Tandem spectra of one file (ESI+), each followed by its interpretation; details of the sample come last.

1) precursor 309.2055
81.0698 = 5 "C6H9+"
123.0817 = 9 "C8H11O+ (C10H18O3 lost)"
165.0904 = 4 "C10H13O2+ (C8H16O2 lost)"
169.1213 = 9 "C10H17O2+ (C8H12O2 lost)"
171.1013 = 12 "C9H15O3+ (C9H14O lost)"
181.1263 = 6
211.1348 = 7 "C12H19O3+ (C6H10O lost)"
221.1449 = 4
227.1811 = 6 "C17H23+ (CH6O4 lost)"
255.1730 = 7 "C18H23O+ (3 H2O lost)"
263.2022 = 10 "C17H27O2+ (CH2O2 lost)"
273.1833 = 44 "C18H25O2+ (2 H2O lost)"
291.1970 = 100 "C18H27O3+ (H2O lost)"
309.2058 = 26 "C18H29O4+ (precursor)"
What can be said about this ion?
The ion is C18H29O4+. Eluted at 989 s.

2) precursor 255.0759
209.0698 = 34 "C13H9N2O+ (CH2O2 lost)"
227.0837 = 7 "C13H11N2O2+ (CO lost)"
237.0659 = 100 "C14H9N2O2+ (H2O lost)"
255.0770 = 59 "C14H11N2O3+ (precursor)"
Annotation?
Likely formula C14H10N2O3 ([M+H]+, ion C14H11N2O3+). Eluted at 990 s.
Chance of each structure for C14H10N2O3 [M+H]+: 6-(hydroxymethyl)phenazine-1-carboxylic acid, O=C(O)c1cccc2nc3c(CO)cccc3nc12, p=0.23 | other, p=0.77

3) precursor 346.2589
139.1122 = 5 "C9H15O+"
155.1070 = 11 "C9H15O2+ (C9H21NO3 lost)"
157.1212 = 18 "C9H17O2+ (C9H19NO3 lost)"
171.1008 = 4 "C9H15O3+ (C9H21NO2 lost)"
173.1183 = 5 "C9H17O3+ (C9H19NO2 lost)"
193.1162 = 4
193.1272 = 4
195.1412 = 5
211.1347 = 39
256.2643 = 14 "C16H34NO+ (C2H2O4 lost)"
275.2001 = 12 "C18H27O2+ (H9NO3 lost)"
293.2099 = 100 "C18H29O3+ (2 H2O + NH3 lost)"
311.2222 = 44 "C18H31O4+ (H2O + NH3 lost)"
Annotation?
Likely formula C18H32O5 ([M+NH4]+, ion C18H36NO5+). Eluted at 1021 s.

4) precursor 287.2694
111.1179 = 7 "C8H15+ (C8H20N2O2 lost)"
226.2169 = 95 "C14H28NO+ (C2H7NO lost)"
270.2418 = 21 "C16H32NO2+ (NH3 lost)"
287.2686 = 100 "C16H35N2O2+ (precursor)"
Annotation?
Likely formula C16H34N2O2 ([M+H]+, ion C16H35N2O2+). Eluted at 992 s.
Chance of each structure for C16H34N2O2 [M+H]+: N-[2-(2-hydroxyethylamino)ethyl]dodecanamide, CCCCCCCCCCCC(=O)NCCNCCO, p=0.47 | N-(2-aminoethyl)-N-(2-hydroxyethyl)dodecanamide, CCCCCCCCCCCC(=O)N(CCN)CCO, p=0.05 | other, p=0.48

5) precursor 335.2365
191.1473 = 3
207.0764 = 8
209.1327 = 26 "C16H17+ (C8H14O lost)"
225.1480 = 3
227.1421 = 35 "C16H19O+ (C8H12 lost)"
235.1460 = 13 "C18H19+ (C6H12O lost)"
241.1534 = 4
249.1689 = 3
253.1548 = 10
279.1791 = 3
289.0949 = 4
293.1826 = 4
317.2281 = 57 "C24H29+ (H2O lost)"
335.2364 = 100 "C24H31O+ (precursor)"
What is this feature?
The ion is C24H31O+. May be an in-source fragment. Eluted at 1007 s.

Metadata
Organism or sample type: Aspergillus sydowii
Instrument: TripleTOF 5600
Strain: EXF-12860
Time: 4 days
Method: TripleTOF 5600+ positive, Phenyl-Hexyl nanoLC
Treatment: 5.13 M NaCl
Material: culture supernatant
Project: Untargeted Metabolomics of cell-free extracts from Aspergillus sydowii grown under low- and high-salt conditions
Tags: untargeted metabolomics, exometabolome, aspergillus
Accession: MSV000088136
